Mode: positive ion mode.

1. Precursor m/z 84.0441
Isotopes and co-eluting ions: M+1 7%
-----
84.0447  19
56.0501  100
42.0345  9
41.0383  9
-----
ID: The ion is C4H6NO+. Observed at 281 s.
Peak formulas, by exact mass: 84.0447 C4H6NO+ precursor; 56.0501 C3H6N+ loss of CO; 42.0345 C2H4N+ loss of C2H2O; 41.0383 C3H5+ loss of HNCO

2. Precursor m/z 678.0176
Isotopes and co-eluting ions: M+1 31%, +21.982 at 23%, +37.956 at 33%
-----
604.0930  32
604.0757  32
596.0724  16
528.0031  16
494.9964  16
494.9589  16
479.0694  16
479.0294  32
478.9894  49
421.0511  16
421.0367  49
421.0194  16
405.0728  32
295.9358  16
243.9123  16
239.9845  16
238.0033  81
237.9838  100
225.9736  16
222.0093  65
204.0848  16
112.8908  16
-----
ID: Not annotated. Observed at 284 s.

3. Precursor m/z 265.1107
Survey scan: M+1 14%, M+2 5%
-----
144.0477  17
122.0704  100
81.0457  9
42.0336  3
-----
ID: The ion is C12H17N4OS+. Likely class: Diazines. Observed at 297 s.
Peak formulas, by exact mass: 144.0477 C6H10NOS+; 122.0704 C6H8N3+; 81.0457 C4H5N2+

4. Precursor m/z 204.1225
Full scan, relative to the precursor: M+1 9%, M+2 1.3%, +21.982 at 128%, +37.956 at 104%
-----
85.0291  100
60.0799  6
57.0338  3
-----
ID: The ion is C9H18NO4+. Observed at 297 s.
Peak formulas, by exact mass: 85.0291 C4H5O2+; 60.0799 C3H10N+

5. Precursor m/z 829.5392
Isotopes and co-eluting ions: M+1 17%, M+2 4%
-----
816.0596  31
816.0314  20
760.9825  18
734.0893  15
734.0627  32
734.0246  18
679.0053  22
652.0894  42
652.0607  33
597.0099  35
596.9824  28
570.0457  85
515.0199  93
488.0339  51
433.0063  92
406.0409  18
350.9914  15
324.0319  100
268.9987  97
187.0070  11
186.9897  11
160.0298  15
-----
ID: Unassigned. Observed at 305 s.

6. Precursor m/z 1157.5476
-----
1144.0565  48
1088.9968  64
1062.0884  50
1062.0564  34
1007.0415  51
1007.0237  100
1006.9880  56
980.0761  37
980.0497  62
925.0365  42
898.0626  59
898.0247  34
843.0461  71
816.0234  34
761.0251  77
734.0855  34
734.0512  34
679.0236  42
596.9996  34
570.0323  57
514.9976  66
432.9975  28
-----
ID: Not annotated. Observed at 305 s.

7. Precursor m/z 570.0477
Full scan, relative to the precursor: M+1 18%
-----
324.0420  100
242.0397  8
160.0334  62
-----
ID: No confident match or formula. Observed at 305 s.

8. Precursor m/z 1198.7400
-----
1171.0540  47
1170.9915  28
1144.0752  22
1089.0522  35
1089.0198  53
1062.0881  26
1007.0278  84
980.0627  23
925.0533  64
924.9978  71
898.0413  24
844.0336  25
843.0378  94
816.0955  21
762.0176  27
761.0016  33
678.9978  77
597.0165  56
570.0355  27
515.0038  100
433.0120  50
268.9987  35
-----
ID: Unknown. Observed at 306 s.

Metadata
Organism or sample type: Homo sapiens
Mass spectrometer: ABI Sciex 6600 TripleTOF
Sample metadata: material: Cultured cells; genotype: circLARP2 knockout; strain: PLC/PRF/5 (PLC) hepatocellular carcinoma cell line; chromatography: HILIC; ACQUITY UPLC BEH Amide (100 x 2.1mm,1.7um)
Project: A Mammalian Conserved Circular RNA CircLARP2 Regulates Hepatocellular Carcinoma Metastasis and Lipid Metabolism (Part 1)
